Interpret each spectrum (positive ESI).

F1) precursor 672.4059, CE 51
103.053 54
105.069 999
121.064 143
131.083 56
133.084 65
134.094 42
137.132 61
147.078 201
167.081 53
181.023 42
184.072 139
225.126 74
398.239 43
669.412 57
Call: The ion is C33H63KNO10+. Another ion of the same compound would help confirm this. RT = 9.0 min.
Fragment ions: 225.126 C16H17O+; 184.072 C7H15KNO2+; 137.132 C10H17+; 121.064 C8H9O+; 105.069 C8H9+; 103.053 C8H7+

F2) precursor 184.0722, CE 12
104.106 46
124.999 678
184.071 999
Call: The ion is C5H15NO4P+. Possibly formed in the source. RT = 9.0 min.
Fragment ions: 184.071 C5H15NO4P+ (precursor); 124.999 C2H6O4P+ (C3H9N lost); 104.106 C5H14NO+ (HPO3 lost)

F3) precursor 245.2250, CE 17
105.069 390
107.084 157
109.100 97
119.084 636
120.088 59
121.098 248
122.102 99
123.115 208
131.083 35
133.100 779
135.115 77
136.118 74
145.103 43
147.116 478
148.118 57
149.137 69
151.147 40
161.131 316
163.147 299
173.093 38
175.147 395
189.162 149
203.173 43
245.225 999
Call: The ion is C18H29+. Another ion of the same compound would help confirm this. RT = 8.9 min.
Fragment ions: 245.225 C18H29+ (precursor); 175.147 C13H19+ (C5H10 lost); 163.147 C12H19+ (C6H10 lost); 161.131 C12H17+ (C6H12 lost); 151.147 C11H19+ (C7H10 lost); 147.116 C11H15+ (C7H14 lost); 133.100 C10H13+; 123.115 C9H15+; 109.100 C8H13+; 105.069 C8H9+

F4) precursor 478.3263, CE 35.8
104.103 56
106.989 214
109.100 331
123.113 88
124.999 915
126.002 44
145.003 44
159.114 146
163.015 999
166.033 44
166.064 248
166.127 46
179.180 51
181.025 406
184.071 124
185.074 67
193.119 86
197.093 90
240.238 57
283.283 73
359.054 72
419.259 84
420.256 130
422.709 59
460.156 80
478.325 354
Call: The ion is C24H49NO6P+. Class: Glycerophospholipids. RT = 9.0 min.
Fragment ions: 478.325 C24H49NO6P+ (precursor); 197.093 C7H18O4P+; 181.025 C5H10O5P+; 166.064 C12H8N+; 163.015 C5H8O4P+; 124.999 C2H6O4P+; 109.100 C8H13+; 106.989 C2H4O3P+

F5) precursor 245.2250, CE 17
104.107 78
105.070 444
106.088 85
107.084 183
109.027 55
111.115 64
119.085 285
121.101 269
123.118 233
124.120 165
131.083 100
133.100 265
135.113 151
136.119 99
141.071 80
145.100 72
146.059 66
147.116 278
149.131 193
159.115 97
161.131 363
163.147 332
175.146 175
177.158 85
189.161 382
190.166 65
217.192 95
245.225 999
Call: The ion is C18H29+. Another ion of the same compound would help confirm this. RT = 9.0 min.
Fragment ions: 245.225 C18H29+ (precursor); 163.147 C12H19+ (C6H10 lost); 161.131 C12H17+ (C6H12 lost); 159.115 C12H15+ (C6H14 lost); 149.131 C11H17+ (C7H12 lost); 147.116 C11H15+ (C7H14 lost); 145.100 C11H13+; 133.100 C10H13+; 121.101 C9H13+; 119.085 C9H11+; 107.084 C8H11+; 105.070 C8H9+

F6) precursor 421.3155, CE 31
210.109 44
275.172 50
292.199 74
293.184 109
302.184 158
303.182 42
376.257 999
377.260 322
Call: No confident match or formula. RT = 9.1 min

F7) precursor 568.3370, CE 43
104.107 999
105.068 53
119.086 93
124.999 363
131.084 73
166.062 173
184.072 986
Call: lysophosphatidylcholine; LPC 22:6; C30H50NO7P; [M+H]+. RT = 8.9 min.
Fragment ions: 184.072 C5H15NO4P+; 166.062 C5H13NO3P+; 131.084 C10H11+; 124.999 C2H6O4P+; 119.086 C9H11+; 105.068 C8H9+; 104.107 C5H14NO+

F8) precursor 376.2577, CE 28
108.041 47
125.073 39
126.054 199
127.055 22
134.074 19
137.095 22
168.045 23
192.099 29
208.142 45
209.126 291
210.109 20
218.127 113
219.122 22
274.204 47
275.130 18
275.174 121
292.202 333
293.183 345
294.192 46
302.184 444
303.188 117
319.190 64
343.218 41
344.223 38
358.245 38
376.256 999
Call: Ion C21H34N3O3+, likely [M+H]+ of C21H33N3O3; structure open. Class: Benzene and substituted derivatives. RT = 9.1 min.
Structure candidates for C21H33N3O3 [M+H]+, most likely first: CC(C)(C)C(=O)Nc1cc(NC(=O)C(C)(C)C)cc(NC(=O)C(C)(C)C)c1 62%; none of these 38%
Fragment ions: 376.256 C21H34N3O3+ (precursor); 302.184 C17H24N3O2+ (C4H10O lost); 294.192 C16H26N2O3+•; 293.183 C16H25N2O3+ (C5H9N lost); 275.174 C16H23N2O2+; 218.127 C12H16N3O+; 209.126 C11H17N2O2+; 137.095 C9H13O+; 126.054 C6H8NO2+

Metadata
Organism: Homo sapiens
MS platform: Agilent 6550 QTOF
Run details: material: follicular fluid; clinical group: unexplained infertility; method: RPLC positive mode; sample source: Follicular fluid; fertility status: UI
Project: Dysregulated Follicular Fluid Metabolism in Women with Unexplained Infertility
